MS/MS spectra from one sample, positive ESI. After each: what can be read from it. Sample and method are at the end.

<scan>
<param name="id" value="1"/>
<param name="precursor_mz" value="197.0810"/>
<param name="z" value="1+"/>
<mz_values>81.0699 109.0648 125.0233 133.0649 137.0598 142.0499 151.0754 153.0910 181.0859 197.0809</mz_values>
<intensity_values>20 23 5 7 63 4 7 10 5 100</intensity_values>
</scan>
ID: The ion is C10H13O4+. Eluted at 2.6 min.
Peak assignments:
- 197.0809 = C10H13O4+ precursor
- 153.0910 = C9H13O2+ loss of CO2
- 151.0754 = C9H11O2+ loss of CH2O2
- 137.0598 = C8H9O2+ loss of C2H4O2
- 133.0649 = C9H9O+ loss of CH2O2 + H2O
- 125.0233 = C6H5O3+ loss of C4H8O
- 109.0648 = C7H9O+ loss of C3H4O3
- 81.0699 = C6H9+

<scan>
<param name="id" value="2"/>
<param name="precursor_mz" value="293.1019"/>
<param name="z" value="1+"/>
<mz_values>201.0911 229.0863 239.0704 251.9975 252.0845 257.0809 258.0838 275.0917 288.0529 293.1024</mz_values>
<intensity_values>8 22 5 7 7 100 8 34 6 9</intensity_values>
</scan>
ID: C15H16O6, [M+H]+: Altenuene or an isomer (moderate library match). COc1cc(O)c2c(c1)C1=CC(O)C(O)CC1(C)OC2=O. Belongs to Organoheterocyclic compounds / Benzopyrans. Eluted at 2.4 min.
Peak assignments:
- 293.1024 = C15H17O6+ precursor
- 275.0917 = C15H15O5+ loss of H2O
- 257.0809 = C15H13O4+ loss of 2 H2O
- 239.0704 = C15H11O3+ loss of 3 H2O
- 229.0863 = C14H13O3+ loss of CH2O2 + H2O
- 201.0911 = C13H13O2+ loss of C2H4O4

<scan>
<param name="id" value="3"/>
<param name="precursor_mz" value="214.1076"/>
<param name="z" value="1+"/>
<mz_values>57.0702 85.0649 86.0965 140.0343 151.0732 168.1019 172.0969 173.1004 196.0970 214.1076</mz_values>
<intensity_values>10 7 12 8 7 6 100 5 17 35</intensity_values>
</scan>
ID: C10H16NO4+; most likely C10H15NO4 as [M+H]+. No structure assigned. Eluted at 2.3 min.
Peak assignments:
- 214.1076 = C10H16NO4+ precursor
- 196.0970 = C10H14NO3+ loss of H2O
- 172.0969 = C8H14NO3+ loss of C2H2O
- 168.1019 = C9H14NO2+ loss of CH2O2
- 140.0343 = C6H6NO3+ loss of C4H10O
- 86.0965 = C5H12N+
- 85.0649 = C5H9O+
- 57.0702 = C4H9+

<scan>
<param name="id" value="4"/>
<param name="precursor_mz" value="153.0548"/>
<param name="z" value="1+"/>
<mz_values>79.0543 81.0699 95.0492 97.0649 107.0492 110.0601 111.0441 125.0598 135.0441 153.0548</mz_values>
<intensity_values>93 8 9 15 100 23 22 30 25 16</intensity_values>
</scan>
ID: The ion is C8H9O3+. Eluted at 2.3 min.
Peak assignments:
- 153.0548 = C8H9O3+ precursor
- 135.0441 = C8H7O2+ loss of H2O
- 125.0598 = C7H9O2+ loss of CO
- 111.0441 = C6H7O2+ loss of C2H2O
- 107.0492 = C7H7O+ loss of CH2O2
- 97.0649 = C6H9O+ loss of C2O2
- 95.0492 = C6H7O+ loss of C2H2O2
- 81.0699 = C6H9+ loss of C2O3
- 79.0543 = C6H7+ loss of C2H2O3

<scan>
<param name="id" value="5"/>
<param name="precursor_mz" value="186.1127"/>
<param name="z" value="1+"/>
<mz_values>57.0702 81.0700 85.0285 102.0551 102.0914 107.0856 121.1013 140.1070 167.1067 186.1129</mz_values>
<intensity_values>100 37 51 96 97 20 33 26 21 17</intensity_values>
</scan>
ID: The ion is C9H16NO3+. Eluted at 2.7 min.
Peak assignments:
- 186.1129 = C9H16NO3+ precursor
- 140.1070 = C8H14NO+ loss of CH2O2
- 107.0856 = C8H11+ loss of CH5NO3
- 102.0914 = C5H12NO+ loss of C4H4O2
- 102.0551 = C4H8NO2+ loss of C5H8O
- 85.0285 = C4H5O2+
- 81.0700 = C6H9+
- 57.0702 = C4H9+

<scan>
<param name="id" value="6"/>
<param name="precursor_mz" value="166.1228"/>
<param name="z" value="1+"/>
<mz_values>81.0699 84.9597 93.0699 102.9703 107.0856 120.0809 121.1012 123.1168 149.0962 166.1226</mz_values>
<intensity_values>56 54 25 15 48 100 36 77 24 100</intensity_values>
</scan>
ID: The ion is C10H16NO+. Eluted at 2.9 min.
Peak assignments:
- 166.1226 = C10H16NO+ precursor
- 149.0962 = C10H13O+ loss of NH3
- 123.1168 = C9H15+ loss of HNCO
- 121.1012 = C9H13+ loss of CH3NO
- 120.0809 = C8H10N+ loss of C2H6O
- 107.0856 = C8H11+ loss of C2H5NO
- 93.0699 = C7H9+ loss of C3H7NO
- 81.0699 = C6H9+ loss of C4H7NO

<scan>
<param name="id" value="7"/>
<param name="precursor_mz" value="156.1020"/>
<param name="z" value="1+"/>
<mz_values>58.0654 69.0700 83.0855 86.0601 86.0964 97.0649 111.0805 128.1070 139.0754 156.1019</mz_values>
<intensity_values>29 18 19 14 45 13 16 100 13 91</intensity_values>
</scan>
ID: C8H13NO2, [M+H]+: Bemegride or an isomer (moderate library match). CCC1(C)CC(=O)NC(=O)C1. (Piperidines). Eluted at 2.4 min.
Peak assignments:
- 156.1019 = C8H14NO2+ precursor
- 139.0754 = C8H11O2+ loss of NH3
- 128.1070 = C7H14NO+ loss of CO
- 111.0805 = C7H11O+ loss of CH3NO
- 97.0649 = C6H9O+ loss of C2H5NO
- 86.0964 = C5H12N+ loss of C3H2O2
- 83.0855 = C6H11+ loss of C2H3NO2
- 69.0700 = C5H9+ loss of C3H5NO2

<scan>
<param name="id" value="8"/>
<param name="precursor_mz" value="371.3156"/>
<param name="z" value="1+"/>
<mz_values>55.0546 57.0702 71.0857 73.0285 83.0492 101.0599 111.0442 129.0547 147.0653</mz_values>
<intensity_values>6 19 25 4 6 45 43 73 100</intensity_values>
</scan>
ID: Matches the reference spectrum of Di(2-ethylhexyl) adipate. Formula C22H42O4, ion [M+H]+, structure CCCCC(CC)COC(=O)CCCCC(=O)OCC(CC)CCCC. Compound class: Fatty Acyls. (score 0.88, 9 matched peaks). Eluted at 2.5 min.
Peak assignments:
- 147.0653 = C6H11O4+
- 129.0547 = C6H9O3+
- 111.0442 = C6H7O2+
- 101.0599 = C5H9O2+
- 71.0857 = C5H11+
- 57.0702 = C4H9+ (piece *CCCC)
- 55.0546 = C4H7+

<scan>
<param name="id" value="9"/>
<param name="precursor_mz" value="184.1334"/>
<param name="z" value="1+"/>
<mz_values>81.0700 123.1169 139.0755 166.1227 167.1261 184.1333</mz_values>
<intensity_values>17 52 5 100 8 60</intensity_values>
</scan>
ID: The ion is C10H18NO2+. Eluted at 2.9 min.
Peak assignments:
- 184.1333 = C10H18NO2+ precursor
- 166.1227 = C10H16NO+ loss of H2O
- 139.0755 = C8H11O2+ loss of C2H7N
- 123.1169 = C9H15+ loss of CH3NO2
- 81.0700 = C6H9+

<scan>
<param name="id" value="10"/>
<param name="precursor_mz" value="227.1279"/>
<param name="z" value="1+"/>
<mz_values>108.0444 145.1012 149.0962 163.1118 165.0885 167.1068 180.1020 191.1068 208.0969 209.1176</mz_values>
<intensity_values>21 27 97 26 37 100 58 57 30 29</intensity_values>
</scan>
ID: C12H19O4+; most likely C12H18O4 as [M+H]+. No structure assigned. Eluted at 2.8 min.
Peak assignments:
- 209.1176 = C12H17O3+ loss of H2O
- 191.1068 = C12H15O2+ loss of 2 H2O
- 167.1068 = C10H15O2+ loss of C2H4O2
- 163.1118 = C11H15O+ loss of CH2O2 + H2O
- 149.0962 = C10H13O+ loss of C2H6O3
- 145.1012 = C11H13+ loss of CH6O4

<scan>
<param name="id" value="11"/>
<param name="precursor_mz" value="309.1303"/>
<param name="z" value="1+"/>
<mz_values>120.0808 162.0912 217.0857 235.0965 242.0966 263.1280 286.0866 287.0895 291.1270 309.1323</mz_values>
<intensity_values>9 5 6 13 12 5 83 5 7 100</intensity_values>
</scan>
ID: Unknown. Eluted at 3.0 min.

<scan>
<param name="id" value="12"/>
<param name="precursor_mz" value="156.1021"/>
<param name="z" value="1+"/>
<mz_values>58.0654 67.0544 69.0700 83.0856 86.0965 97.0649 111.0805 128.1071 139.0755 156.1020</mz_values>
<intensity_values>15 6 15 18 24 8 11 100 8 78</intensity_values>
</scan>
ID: C8H13NO2, [M+H]+: Bemegride or an isomer (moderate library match). C1(=O)CC(C)(CC)CC(=O)N1. Compound class: Organoheterocyclic compounds > Piperidines. Eluted at 2.6 min.
Peak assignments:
- 156.1020 = C8H14NO2+ precursor
- 139.0755 = C8H11O2+ loss of NH3
- 128.1071 = C7H14NO+ loss of CO
- 111.0805 = C7H11O+ loss of CH3NO
- 97.0649 = C6H9O+ loss of C2H5NO
- 86.0965 = C5H12N+ loss of C3H2O2
- 83.0856 = C6H11+ loss of C2H3NO2
- 69.0700 = C5H9+ loss of C3H5NO2
- 67.0544 = C5H7+ loss of C3H7NO2

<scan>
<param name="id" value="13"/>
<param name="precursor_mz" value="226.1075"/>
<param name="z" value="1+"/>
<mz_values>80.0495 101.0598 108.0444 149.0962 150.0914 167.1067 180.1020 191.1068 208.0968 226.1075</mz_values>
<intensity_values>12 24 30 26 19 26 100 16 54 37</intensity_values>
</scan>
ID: C11H16NO4+; most likely C11H15NO4 as [M+H]+. No structure assigned. Eluted at 2.8 min.
Peak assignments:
- 226.1075 = C11H16NO4+ precursor
- 208.0968 = C11H14NO3+ loss of H2O
- 180.1020 = C10H14NO2+ loss of CH2O2
- 167.1067 = C10H15O2+ loss of CHNO2
- 150.0914 = C9H12NO+ loss of C2H4O3
- 149.0962 = C10H13O+ loss of CH3NO3
- 108.0444 = C6H6NO+
- 101.0598 = C5H9O2+
- 80.0495 = C5H6N+
Ranked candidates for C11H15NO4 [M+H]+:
- 0.11 5-[2-formyl-5-(hydroxymethyl)pyrrol-1-yl]pentanoic acid, O=Cc1ccc(CO)n1CCCCC(=O)O (in silico)
- 0.89 something else

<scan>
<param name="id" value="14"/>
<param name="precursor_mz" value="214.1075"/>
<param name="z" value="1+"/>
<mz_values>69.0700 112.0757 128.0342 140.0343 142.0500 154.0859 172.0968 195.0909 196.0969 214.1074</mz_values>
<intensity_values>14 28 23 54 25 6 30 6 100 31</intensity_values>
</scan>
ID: C10H16NO4+; most likely C10H15NO4 as [M+H]+. No structure assigned. Eluted at 2.9 min.
Peak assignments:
- 214.1074 = C10H16NO4+ precursor
- 196.0969 = C10H14NO3+ loss of H2O
- 172.0968 = C8H14NO3+ loss of C2H2O
- 154.0859 = C8H12NO2+ loss of C2H4O2
- 142.0500 = C6H8NO3+ loss of C4H8O
- 140.0343 = C6H6NO3+ loss of C4H10O
- 128.0342 = C5H6NO3+ loss of C5H10O
- 112.0757 = C6H10NO+
- 69.0700 = C5H9+

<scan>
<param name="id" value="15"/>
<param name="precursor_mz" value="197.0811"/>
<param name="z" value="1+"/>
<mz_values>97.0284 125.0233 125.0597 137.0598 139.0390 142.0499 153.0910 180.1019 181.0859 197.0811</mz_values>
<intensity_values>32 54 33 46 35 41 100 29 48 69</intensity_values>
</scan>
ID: The ion is C10H13O4+. Eluted at 2.4 min.
Peak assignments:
- 197.0811 = C10H13O4+ precursor
- 153.0910 = C9H13O2+ loss of CO2
- 139.0390 = C7H7O3+ loss of C3H6O
- 137.0598 = C8H9O2+ loss of C2H4O2
- 125.0597 = C7H9O2+ loss of C3H4O2
- 125.0233 = C6H5O3+ loss of C4H8O
- 97.0284 = C5H5O2+

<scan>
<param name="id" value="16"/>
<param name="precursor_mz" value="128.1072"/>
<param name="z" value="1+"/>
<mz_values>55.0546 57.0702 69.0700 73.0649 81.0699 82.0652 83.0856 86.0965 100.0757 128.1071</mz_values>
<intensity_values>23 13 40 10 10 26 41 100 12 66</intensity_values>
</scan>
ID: The ion is C7H14NO+. Eluted at 2.5 min.
Peak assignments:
- 128.1071 = C7H14NO+ precursor
- 100.0757 = C5H10NO+ loss of C2H4
- 86.0965 = C5H12N+ loss of C2H2O
- 83.0856 = C6H11+ loss of CH3NO
- 82.0652 = C5H8N+ loss of C2H6O
- 81.0699 = C6H9+ loss of CH5NO
- 73.0649 = C4H9O+ loss of C3H5N
- 69.0700 = C5H9+ loss of C2H5NO
- 57.0702 = C4H9+ loss of C3H5NO
- 55.0546 = C4H7+ loss of C3H7NO
Ranked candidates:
- 0.24 3-Amino-5-methylhexanoic acid, CC(C)CC(N)CC(=O)O as [M+H-H2O]+
- 0.05 4-butylazetidin-2-one, CCCCC1CC(=O)N1 as [M+H]+
- 0.04 3-Amino-4-methylhexanoic acid, CCC(C)C(N)CC(=O)O as [M+H-H2O]+
- 0.03 4-(2-methylpropyl)azetidin-2-one, CC(C)CC1CC(=O)N1 as [M+H]+
- 0.64 something else

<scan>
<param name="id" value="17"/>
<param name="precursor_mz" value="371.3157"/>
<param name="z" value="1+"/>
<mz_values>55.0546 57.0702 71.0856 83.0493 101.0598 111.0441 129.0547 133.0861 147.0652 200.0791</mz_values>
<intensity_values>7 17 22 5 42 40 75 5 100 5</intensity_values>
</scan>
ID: C22H42O4, seen as [M+H]+. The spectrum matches Di(2-ethylhexyl) adipate, CCCCC(CC)COC(=O)CCCCC(=O)OCC(CC)CCCC (MSI level 2). Class: Lipids and lipid-like molecules / Fatty Acyls. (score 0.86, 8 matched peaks). Eluted at 2.3 min.
Peak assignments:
- 147.0652 = C6H11O4+
- 129.0547 = C6H9O3+
- 111.0441 = C6H7O2+
- 101.0598 = C5H9O2+
- 71.0856 = C5H11+
- 57.0702 = C4H9+ (piece *CCCC)
- 55.0546 = C4H7+

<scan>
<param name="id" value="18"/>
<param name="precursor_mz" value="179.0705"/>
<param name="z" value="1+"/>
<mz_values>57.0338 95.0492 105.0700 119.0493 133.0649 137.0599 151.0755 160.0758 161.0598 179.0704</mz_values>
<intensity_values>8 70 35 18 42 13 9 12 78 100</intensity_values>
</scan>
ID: C10H11O3+; most likely C10H10O3 as [M+H]+. No structure assigned. Eluted at 2.3 min.
Peak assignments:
- 179.0704 = C10H11O3+ precursor
- 161.0598 = C10H9O2+ loss of H2O
- 151.0755 = C9H11O2+ loss of CO
- 137.0599 = C8H9O2+ loss of C2H2O
- 133.0649 = C9H9O+ loss of CH2O2
- 119.0493 = C8H7O+ loss of C2H4O2
- 105.0700 = C8H9+ loss of C2H2O3
- 95.0492 = C6H7O+ loss of C4H4O2
- 57.0338 = C3H5O+

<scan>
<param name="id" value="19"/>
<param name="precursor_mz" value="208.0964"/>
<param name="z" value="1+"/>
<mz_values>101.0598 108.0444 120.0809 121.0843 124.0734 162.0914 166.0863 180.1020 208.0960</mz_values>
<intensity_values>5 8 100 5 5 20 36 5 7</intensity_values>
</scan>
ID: [M+H]+ of N-acetylphenylalanine (C11H13NO3); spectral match. CC(=O)NC(Cc1ccccc1)C(=O)O. Class: Organic acids and derivatives > Carboxylic acids and derivatives. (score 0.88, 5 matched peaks) Possibly an in-source product of scan 13. Eluted at 2.8 min.
Peak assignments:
- 208.0960 = C11H14NO3+ precursor
- 166.0863 = C9H12NO2+ loss of C2H2O
- 162.0914 = C10H12NO+ loss of CH2O2
- 120.0809 = C8H10N+ phenylalanine immonium

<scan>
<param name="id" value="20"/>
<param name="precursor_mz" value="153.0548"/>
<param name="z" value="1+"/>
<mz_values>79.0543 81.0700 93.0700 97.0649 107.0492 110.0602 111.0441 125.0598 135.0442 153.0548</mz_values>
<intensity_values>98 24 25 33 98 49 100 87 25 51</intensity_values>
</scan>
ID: The ion is C8H9O3+. Eluted at 2.5 min.
Peak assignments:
- 153.0548 = C8H9O3+ precursor
- 135.0442 = C8H7O2+ loss of H2O
- 125.0598 = C7H9O2+ loss of CO
- 111.0441 = C6H7O2+ loss of C2H2O
- 107.0492 = C7H7O+ loss of CH2O2
- 97.0649 = C6H9O+ loss of C2O2
- 81.0700 = C6H9+ loss of C2O3
- 79.0543 = C6H7+ loss of C2H2O3

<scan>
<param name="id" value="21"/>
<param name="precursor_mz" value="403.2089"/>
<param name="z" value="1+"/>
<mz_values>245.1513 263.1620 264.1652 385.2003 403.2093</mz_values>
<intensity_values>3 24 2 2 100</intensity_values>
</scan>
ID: C21H32NaO6+; most likely C21H32O6 as [M+Na]+. No structure assigned. Eluted at 3.0 min.
Peak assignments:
- 403.2093 = C21H32NaO6+ precursor
- 263.1620 = C14H24NaO3+
- 245.1513 = C14H22NaO2+

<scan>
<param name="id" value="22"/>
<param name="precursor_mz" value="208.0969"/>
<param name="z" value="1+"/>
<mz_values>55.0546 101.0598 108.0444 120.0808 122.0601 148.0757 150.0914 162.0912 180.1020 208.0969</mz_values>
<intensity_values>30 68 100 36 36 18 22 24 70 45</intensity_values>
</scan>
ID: The ion is C11H14NO3+. Eluted at 2.7 min.
Peak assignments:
- 208.0969 = C11H14NO3+ precursor
- 180.1020 = C10H14NO2+ loss of CO
- 162.0912 = C10H12NO+ loss of CH2O2
- 150.0914 = C9H12NO+ loss of C2H2O2
- 148.0757 = C9H10NO+ loss of C2H4O2
- 122.0601 = C7H8NO+ loss of C4H6O2
- 120.0808 = C8H10N+ loss of C3H4O3
- 108.0444 = C6H6NO+
- 101.0598 = C5H9O2+
- 55.0546 = C4H7+

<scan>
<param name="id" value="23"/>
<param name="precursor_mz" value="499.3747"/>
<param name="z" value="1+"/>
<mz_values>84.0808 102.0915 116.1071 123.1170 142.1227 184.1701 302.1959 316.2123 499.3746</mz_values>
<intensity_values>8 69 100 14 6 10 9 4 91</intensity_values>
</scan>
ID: C27H51N2O6+; most likely C27H50N2O6 as [M+H]+. No structure assigned. Eluted at 2.5 min.
Peak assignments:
- 499.3746 = C27H51N2O6+ precursor
- 316.2123 = C16H30NO5+
- 302.1959 = C15H28NO5+
- 184.1701 = C11H22NO+
- 142.1227 = C8H16NO+
- 123.1170 = C9H15+
- 116.1071 = C6H14NO+
- 102.0915 = C5H12NO+
- 84.0808 = C5H10N+

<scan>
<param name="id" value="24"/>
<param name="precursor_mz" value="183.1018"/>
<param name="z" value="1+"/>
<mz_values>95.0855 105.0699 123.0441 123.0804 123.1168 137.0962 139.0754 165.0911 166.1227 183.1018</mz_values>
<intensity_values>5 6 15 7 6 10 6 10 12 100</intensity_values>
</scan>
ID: C10H15O3+; most likely C10H14O3 as [M+H]+. No structure assigned. Eluted at 2.8 min.
Peak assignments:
- 183.1018 = C10H15O3+ precursor
- 165.0911 = C10H13O2+ loss of H2O
- 139.0754 = C8H11O2+ loss of C2H4O
- 137.0962 = C9H13O+ loss of CH2O2
- 123.0804 = C8H11O+ loss of C2H4O2
- 123.0441 = C7H7O2+ loss of C3H8O
- 105.0699 = C8H9+ loss of C2H6O3
- 95.0855 = C7H11+ loss of C3H4O3

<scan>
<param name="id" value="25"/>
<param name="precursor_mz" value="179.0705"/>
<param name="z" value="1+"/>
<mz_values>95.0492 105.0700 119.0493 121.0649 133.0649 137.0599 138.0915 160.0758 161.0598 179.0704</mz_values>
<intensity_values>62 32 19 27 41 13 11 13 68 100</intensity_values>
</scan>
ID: C10H11O3+; most likely C10H10O3 as [M+H]+. No structure assigned. Eluted at 2.5 min.
Peak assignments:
- 179.0704 = C10H11O3+ precursor
- 161.0598 = C10H9O2+ loss of H2O
- 137.0599 = C8H9O2+ loss of C2H2O
- 133.0649 = C9H9O+ loss of CH2O2
- 121.0649 = C8H9O+ loss of C2H2O2
- 119.0493 = C8H7O+ loss of C2H4O2
- 105.0700 = C8H9+ loss of C2H2O3
- 95.0492 = C6H7O+ loss of C4H4O2

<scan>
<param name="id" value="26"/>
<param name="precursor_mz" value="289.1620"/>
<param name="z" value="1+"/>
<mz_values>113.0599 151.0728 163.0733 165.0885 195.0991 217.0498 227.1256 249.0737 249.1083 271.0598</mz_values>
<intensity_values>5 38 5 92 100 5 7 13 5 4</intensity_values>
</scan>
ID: C10H21N6O4+; most likely C10H20N6O4 as [M+H]+. No structure assigned. Class: Organooxygen compounds. Eluted at 2.3 min.
Peak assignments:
- 227.1256 = C8H15N6O2+ loss of C2H6O2
- 195.0991 = C7H11N6O+ loss of C3H10O3
- 113.0599 = C6H9O2+
Ranked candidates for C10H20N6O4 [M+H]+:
- 0.50 COCN(CO)c1nc(N)nc(N(COC)COC)n1
- 0.13 COCNc1nc(NCOC)nc(N(CO)COC)n1
- 0.37 something else

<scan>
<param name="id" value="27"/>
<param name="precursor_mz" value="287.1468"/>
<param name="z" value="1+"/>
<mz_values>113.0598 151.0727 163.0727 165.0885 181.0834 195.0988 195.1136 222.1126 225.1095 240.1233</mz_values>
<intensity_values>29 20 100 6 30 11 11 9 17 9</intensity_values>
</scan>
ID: Unassigned. Eluted at 2.9 min.

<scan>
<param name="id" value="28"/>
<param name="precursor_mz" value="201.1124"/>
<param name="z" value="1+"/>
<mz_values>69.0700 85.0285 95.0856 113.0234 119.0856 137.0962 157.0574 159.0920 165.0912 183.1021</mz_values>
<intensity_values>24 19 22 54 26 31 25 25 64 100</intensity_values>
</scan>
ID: The ion is C10H17O4+. Eluted at 2.6 min.
Peak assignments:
- 183.1021 = C10H15O3+ loss of H2O
- 165.0912 = C10H13O2+ loss of 2 H2O
- 137.0962 = C9H13O+ loss of CH2O2 + H2O
- 119.0856 = C9H11+ loss of CH6O4
- 113.0234 = C5H5O3+ loss of C5H12O
- 95.0856 = C7H11+
- 85.0285 = C4H5O2+
- 69.0700 = C5H9+

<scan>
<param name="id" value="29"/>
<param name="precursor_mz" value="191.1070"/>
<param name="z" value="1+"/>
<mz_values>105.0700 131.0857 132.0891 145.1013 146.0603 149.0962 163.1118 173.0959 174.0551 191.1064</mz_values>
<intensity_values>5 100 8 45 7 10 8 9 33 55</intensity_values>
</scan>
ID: The ion is C12H15O2+. Eluted at 2.7 min.
Peak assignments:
- 191.1064 = C12H15O2+ precursor
- 173.0959 = C12H13O+ loss of H2O
- 163.1118 = C11H15O+ loss of CO
- 149.0962 = C10H13O+ loss of C2H2O
- 145.1013 = C11H13+ loss of CH2O2
- 131.0857 = C10H11+ loss of C2H4O2
- 105.0700 = C8H9+ loss of C4H6O2

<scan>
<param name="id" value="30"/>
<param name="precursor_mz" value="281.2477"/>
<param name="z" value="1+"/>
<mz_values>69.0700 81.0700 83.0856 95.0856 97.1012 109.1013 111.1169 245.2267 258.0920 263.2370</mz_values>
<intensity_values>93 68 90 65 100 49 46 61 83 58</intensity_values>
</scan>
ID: The ion is C18H33O2+. Class: Fatty Acyls. Eluted at 2.4 min.
Peak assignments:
- 263.2370 = C18H31O+ loss of H2O
- 245.2267 = C18H29+ loss of 2 H2O
- 111.1169 = C8H15+
- 109.1013 = C8H13+
- 97.1012 = C7H13+
- 95.0856 = C7H11+
- 83.0856 = C6H11+
- 81.0700 = C6H9+
- 69.0700 = C5H9+

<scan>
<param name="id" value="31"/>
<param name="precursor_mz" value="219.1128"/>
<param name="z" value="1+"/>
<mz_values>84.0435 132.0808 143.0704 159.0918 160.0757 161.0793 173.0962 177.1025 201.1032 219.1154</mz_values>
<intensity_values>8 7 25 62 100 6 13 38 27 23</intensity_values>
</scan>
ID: C12H15N2O2+; most likely C12H14N2O2 as [M+H]+. No structure assigned. Class: Indoles and derivatives. Eluted at 2.3 min.
Peak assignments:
- 219.1154 = C12H15N2O2+ precursor
- 201.1032 = C12H13N2O+ loss of H2O
- 177.1025 = C10H13N2O+ loss of C2H2O
- 160.0757 = C10H10NO+ loss of C2H5NO
- 159.0918 = C10H11N2+ loss of C2H4O2
- 132.0808 = C9H10N+ loss of C3H5NO2
- 84.0435 = C4H6NO+
Ranked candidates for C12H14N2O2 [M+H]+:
- 0.11 N-Acetylserotonin, CC(=O)NCCc1c[nH]c2ccc(O)cc12
- 0.03 3a-acetoxyl-1,2,3,3a,8,8a-hexahydropyrrolo-[2,3-b]indol, CC(=O)OC12CCNC1Nc1ccccc12
- 0.86 something else

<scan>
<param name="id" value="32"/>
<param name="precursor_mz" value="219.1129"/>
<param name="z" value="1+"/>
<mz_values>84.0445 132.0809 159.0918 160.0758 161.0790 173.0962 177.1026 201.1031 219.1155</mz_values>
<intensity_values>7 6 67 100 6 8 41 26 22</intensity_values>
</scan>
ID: C12H15N2O2+; most likely C12H14N2O2 as [M+H]+. No structure assigned. Class: Indoles and derivatives. Eluted at 2.5 min.
Peak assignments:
- 219.1155 = C12H15N2O2+ precursor
- 201.1031 = C12H13N2O+ loss of H2O
- 177.1026 = C10H13N2O+ loss of C2H2O
- 160.0758 = C10H10NO+ loss of C2H5NO
- 159.0918 = C10H11N2+ loss of C2H4O2
- 132.0809 = C9H10N+ loss of C3H5NO2
- 84.0445 = C4H6NO+

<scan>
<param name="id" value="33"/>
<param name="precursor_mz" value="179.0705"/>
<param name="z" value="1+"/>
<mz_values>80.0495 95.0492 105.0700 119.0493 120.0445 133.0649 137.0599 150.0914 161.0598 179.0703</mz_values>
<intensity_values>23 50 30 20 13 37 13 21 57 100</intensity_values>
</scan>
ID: C10H11O3+; most likely C10H10O3 as [M+H]+. No structure assigned. Eluted at 2.8 min.
Peak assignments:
- 179.0703 = C10H11O3+ precursor
- 161.0598 = C10H9O2+ loss of H2O
- 137.0599 = C8H9O2+ loss of C2H2O
- 133.0649 = C9H9O+ loss of CH2O2
- 119.0493 = C8H7O+ loss of C2H4O2
- 105.0700 = C8H9+ loss of C2H2O3
- 95.0492 = C6H7O+ loss of C4H4O2

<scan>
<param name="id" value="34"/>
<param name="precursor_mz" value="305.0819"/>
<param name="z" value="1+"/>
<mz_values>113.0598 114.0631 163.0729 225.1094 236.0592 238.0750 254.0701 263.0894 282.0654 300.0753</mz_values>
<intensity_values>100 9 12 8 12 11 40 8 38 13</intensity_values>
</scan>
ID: Unassigned. Eluted at 2.7 min.

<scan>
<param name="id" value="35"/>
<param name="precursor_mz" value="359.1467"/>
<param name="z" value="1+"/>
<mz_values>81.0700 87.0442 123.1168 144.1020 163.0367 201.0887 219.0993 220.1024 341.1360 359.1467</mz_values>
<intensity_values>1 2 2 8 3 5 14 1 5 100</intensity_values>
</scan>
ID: C18H24NaO6+; most likely C18H24O6 as [M+Na]+. No structure assigned. Eluted at 2.8 min.
Peak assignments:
- 359.1467 = C18H24NaO6+ precursor
- 341.1360 = C18H22NaO5+ loss of H2O
- 219.0993 = C11H16NaO3+
- 201.0887 = C11H14NaO2+
- 163.0367 = C7H8NaO3+
- 123.1168 = C9H15+
- 87.0442 = C4H7O2+
- 81.0700 = C6H9+

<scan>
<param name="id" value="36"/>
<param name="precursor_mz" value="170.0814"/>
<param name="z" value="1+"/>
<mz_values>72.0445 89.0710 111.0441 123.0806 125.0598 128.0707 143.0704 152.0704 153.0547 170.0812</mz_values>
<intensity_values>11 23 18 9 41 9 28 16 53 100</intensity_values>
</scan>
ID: The ion is C8H12NO3+. Eluted at 2.9 min.
Peak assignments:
- 170.0812 = C8H12NO3+ precursor
- 153.0547 = C8H9O3+ loss of NH3
- 152.0704 = C8H10NO2+ loss of H2O
- 143.0704 = C7H11O3+ loss of HCN
- 128.0707 = C6H10NO2+ loss of C2H2O
- 125.0598 = C7H9O2+ loss of CH3NO
- 111.0441 = C6H7O2+ loss of C2H5NO
- 72.0445 = C3H6NO+ loss of C5H6O2

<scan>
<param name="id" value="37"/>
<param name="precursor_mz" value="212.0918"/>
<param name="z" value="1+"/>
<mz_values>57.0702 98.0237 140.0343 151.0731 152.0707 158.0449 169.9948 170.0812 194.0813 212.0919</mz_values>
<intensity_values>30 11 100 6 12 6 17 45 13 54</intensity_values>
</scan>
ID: C10H14NO4+; most likely C10H13NO4 as [M+H]+. No structure assigned. Eluted at 2.4 min.
Peak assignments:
- 212.0919 = C10H14NO4+ precursor
- 194.0813 = C10H12NO3+ loss of H2O
- 170.0812 = C8H12NO3+ loss of C2H2O
- 158.0449 = C6H8NO4+ loss of C4H6
- 152.0707 = C8H10NO2+ loss of C2H4O2
- 140.0343 = C6H6NO3+ loss of C4H8O
- 98.0237 = C4H4NO2+
- 57.0702 = C4H9+

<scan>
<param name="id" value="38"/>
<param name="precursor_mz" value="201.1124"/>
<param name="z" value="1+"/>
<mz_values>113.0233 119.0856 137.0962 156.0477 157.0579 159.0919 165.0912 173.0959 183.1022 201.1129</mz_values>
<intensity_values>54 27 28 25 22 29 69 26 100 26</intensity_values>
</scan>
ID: The ion is C10H17O4+. Eluted at 2.8 min.
Peak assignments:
- 201.1129 = C10H17O4+ precursor
- 183.1022 = C10H15O3+ loss of H2O
- 165.0912 = C10H13O2+ loss of 2 H2O
- 137.0962 = C9H13O+ loss of CH2O2 + H2O
- 119.0856 = C9H11+ loss of CH6O4
- 113.0233 = C5H5O3+ loss of C5H12O

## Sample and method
Sample origin: Alternaria
Acquired on: Q Exactive
Extract: ethyl acetate
Time: 3 weeks
Material: fungal culture extract
Method: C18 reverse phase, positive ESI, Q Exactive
Project: Chemical and Genetic Fungal Diversity
